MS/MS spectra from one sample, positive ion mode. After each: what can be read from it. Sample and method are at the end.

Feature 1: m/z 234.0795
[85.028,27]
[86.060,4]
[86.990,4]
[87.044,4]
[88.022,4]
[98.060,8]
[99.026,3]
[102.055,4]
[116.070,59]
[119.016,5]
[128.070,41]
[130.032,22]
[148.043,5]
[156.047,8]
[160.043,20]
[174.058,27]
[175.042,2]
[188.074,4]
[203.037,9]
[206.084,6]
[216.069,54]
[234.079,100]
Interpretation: Ion C9H16NO4S+, likely [M+H]+ of C9H15NO4S; structure open. Likely class: Carboxylic acids and derivatives. Eluted at 102 s.
Peak formulas, by exact mass: 85.028: C4H5O2+; 86.060: C4H8NO+; 86.990: C3H3OS+; 87.044: C4H7O2+; 88.022: C3H6NS+; 98.060: C5H8NO+; 99.026: C5H7S+; 102.055: C4H8NO2+; 116.070: C5H10NO2+; 119.016: C4H7O2S+; 128.070: C6H10NO2+; 130.032: C5H8NOS+; 148.043: C5H10NO2S+ loss of C4H6O2; 156.047: C7H10NOS+ loss of C2H6O3; 160.043: C6H10NO2S+ loss of C3H6O2; 174.058: C7H12NO2S+ loss of C2H4O2; 175.042: C7H11O3S+ loss of C2H5NO; 188.074: C8H14NO2S+ loss of CH2O2; 203.037: C8H11O4S+ loss of CH5N; 206.084: C8H16NO3S+ loss of CO; 216.069: C9H14NO3S+ loss of H2O; 234.079: C9H16NO4S+ precursor

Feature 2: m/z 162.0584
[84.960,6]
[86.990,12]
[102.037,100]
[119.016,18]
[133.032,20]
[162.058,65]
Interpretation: Ion formula C6H12NO2S+; adduct and structure open. Likely class: Carboxylic acids and derivatives. Eluted at 31 s.
Peak formulas, by exact mass: 86.990: C3H3OS+ loss of C3H9NO; 102.037: C4H8NS+ loss of C2H4O2; 119.016: C4H7O2S+ loss of C2H5N; 133.032: C5H9O2S+ loss of CH3N; 162.058: C6H12NO2S+ precursor

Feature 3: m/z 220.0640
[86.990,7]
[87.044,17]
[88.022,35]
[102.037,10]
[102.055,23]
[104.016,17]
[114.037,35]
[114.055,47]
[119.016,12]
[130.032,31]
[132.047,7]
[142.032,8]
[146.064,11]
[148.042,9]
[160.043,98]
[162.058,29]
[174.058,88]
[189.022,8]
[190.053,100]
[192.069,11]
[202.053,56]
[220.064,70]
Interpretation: Ion C8H14NO4S+, likely [M+H]+ of C8H13NO4S; structure open. Likely class: Carboxylic acids and derivatives. Eluted at 86 s.
Peak formulas, by exact mass: 86.990: C3H3OS+; 87.044: C4H7O2+; 88.022: C3H6NS+; 102.037: C4H8NS+; 102.055: C4H8NO2+; 104.016: C3H6NOS+; 114.037: C5H8NS+; 114.055: C5H8NO2+; 119.016: C4H7O2S+; 130.032: C5H8NOS+ loss of C3H6O3; 132.047: C5H10NOS+ loss of C3H4O3; 142.032: C6H8NOS+ loss of C2H6O3; 146.064: C6H12NOS+ loss of C2H2O3; 148.042: C5H10NO2S+ loss of C3H4O2; 160.043: C6H10NO2S+ loss of C2H4O2; 162.058: C6H12NO2S+ loss of C2H2O2; 174.058: C7H12NO2S+ loss of CH2O2; 189.022: C7H9O4S+ loss of CH5N; 190.053: C7H12NO3S+ loss of CH2O; 192.069: C7H14NO3S+ loss of CO; 202.053: C8H12NO3S+ loss of H2O; 220.064: C8H14NO4S+ precursor

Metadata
Source: Pseudomonas
Instrument: Q Exactive
Preparation in this study: Crude Pseudomonas extract fractionated by SPE (20-100%) and numbered chromatographic fractions; LC-MS/MS on a Q Exactive.
Sample: fraction: 16
Title: Fractions Pseudomonas
Repository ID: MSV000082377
